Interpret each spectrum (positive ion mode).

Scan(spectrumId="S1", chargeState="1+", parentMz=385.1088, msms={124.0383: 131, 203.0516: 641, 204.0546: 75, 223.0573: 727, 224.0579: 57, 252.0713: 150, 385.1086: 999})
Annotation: The ion is C15H22NaO10+. tR 0.6 min.
Fragment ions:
  385.1086 C15H22NaO10+ precursor
  203.0516 C6H12NaO6+

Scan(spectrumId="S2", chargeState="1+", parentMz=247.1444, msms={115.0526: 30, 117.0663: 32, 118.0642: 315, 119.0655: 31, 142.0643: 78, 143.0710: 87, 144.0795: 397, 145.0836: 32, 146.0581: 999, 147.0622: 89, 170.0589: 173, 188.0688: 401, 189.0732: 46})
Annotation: The ion is C14H19N2O2+. Class: Carboxylic acids and derivatives. tR 1.3 min.
Fragment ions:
  188.0688 C11H10NO2+ (C3H9N lost)
  170.0589 C11H8NO+ (C3H11NO lost)
  146.0581 C9H8NO+
  144.0795 C10H10N+
  142.0643 C10H8N+
  118.0642 C8H8N+

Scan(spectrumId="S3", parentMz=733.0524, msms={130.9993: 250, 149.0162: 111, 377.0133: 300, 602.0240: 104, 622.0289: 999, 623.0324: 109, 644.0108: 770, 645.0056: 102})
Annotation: No confident match or formula. tR 2.5 min.

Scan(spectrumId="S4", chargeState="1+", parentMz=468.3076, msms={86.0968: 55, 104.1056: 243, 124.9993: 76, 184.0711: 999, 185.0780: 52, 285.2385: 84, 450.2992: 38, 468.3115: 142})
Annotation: [M+H]+ of LPC 14:0, C22H46NO7P (rule-based lipid annotation). tR 6.4 min.
Fragment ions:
  285.2385 C17H33O3+
  185.0780 C9H13O4+
  184.0711 C5H15NO4P+
  124.9993 C2H6O4P+
  104.1056 C5H14NO+
  86.0968 C5H12N+

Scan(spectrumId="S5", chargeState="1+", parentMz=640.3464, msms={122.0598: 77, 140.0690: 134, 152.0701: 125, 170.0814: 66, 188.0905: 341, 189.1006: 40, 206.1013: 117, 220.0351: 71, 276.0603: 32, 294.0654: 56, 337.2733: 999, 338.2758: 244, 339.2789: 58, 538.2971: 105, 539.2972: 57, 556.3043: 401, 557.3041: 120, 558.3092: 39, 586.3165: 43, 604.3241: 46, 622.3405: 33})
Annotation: Ion C29H55NO12P+, likely [M+H]+ of C29H54NO12P; structure open. tR 6.6 min.
Ranked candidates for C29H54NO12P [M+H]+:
  CCCCCC=CCC=CCCCCCCCC(=O)OCC(O)COP(=O)(O)OCCNCC1(O)OCC(O)C(O)C1O (0.44)
  CCCCCC=CCC=CCCCCCCCC(=O)OC(CO)COP(=O)(O)OCCNCC1(O)OCC(O)C(O)C1O (0.27)
  Hexosyl LPE 18:2, CCCCCC=CCC=CCCCCCCCC(=O)OC(CO)COP(=O)(O)OCCNC1OC(CO)C(O)C(O)C1O (0.06)
  not listed (0.23)
Fragment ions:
  557.3041 C25H50O11P+ (C4H5NO lost)
  220.0351 C7H11NO5P+
  206.1013 C8H16NO5+
  188.0905 C8H14NO4+
  152.0701 C8H10NO2+
  140.0690 C7H10NO2+
  122.0598 C7H8NO+

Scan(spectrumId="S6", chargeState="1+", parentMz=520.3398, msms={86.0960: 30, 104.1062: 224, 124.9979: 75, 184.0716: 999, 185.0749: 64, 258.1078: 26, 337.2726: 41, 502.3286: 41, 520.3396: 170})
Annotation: [M+H]+ of LPC 18:2, C26H50NO7P (rule-based lipid annotation). tR 6.8 min.
Fragment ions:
  520.3396 C26H51NO7P+ precursor
  502.3286 C26H49NO6P+ (H2O lost)
  337.2726 C21H37O3+
  184.0716 C5H15NO4P+
  124.9979 C2H6O4P+
  104.1062 C5H14NO+

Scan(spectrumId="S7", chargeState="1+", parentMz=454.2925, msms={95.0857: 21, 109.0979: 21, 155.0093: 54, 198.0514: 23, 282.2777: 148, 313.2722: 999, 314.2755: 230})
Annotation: lysophosphatidylethanolamine; LPE 16:0; C21H44NO7P; [M+H]+. tR 6.9 min.
Fragment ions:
  313.2722 C19H37O3+
  282.2777 C18H36NO+
  155.0093 C3H8O5P+

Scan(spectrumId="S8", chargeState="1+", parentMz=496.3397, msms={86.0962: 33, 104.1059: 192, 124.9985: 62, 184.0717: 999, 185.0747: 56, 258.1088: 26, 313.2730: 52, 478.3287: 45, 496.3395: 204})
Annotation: Level 3: LPC 16:0 | C24H50NO7P | [M+H]+. tR 7.0 min.
Fragment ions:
  496.3395 C24H51NO7P+ precursor
  478.3287 C24H49NO6P+ (H2O lost)
  313.2730 C19H37O3+
  184.0717 C5H15NO4P+
  124.9985 C2H6O4P+
  104.1059 C5H14NO+

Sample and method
Source given for the study: food metagenome
Instrument: maXis
Study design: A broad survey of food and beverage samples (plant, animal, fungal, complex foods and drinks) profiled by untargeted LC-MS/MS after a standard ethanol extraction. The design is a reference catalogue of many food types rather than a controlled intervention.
Extract: ethanol-water (19:1)
Food category: food_source_complex
Method: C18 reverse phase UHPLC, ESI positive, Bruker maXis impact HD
Material: Nutrition_bar_or_meal_replacement_bar_NFS
Setting: solid material, frozen
Study: GFOP - Food - Beverage - Data set 1
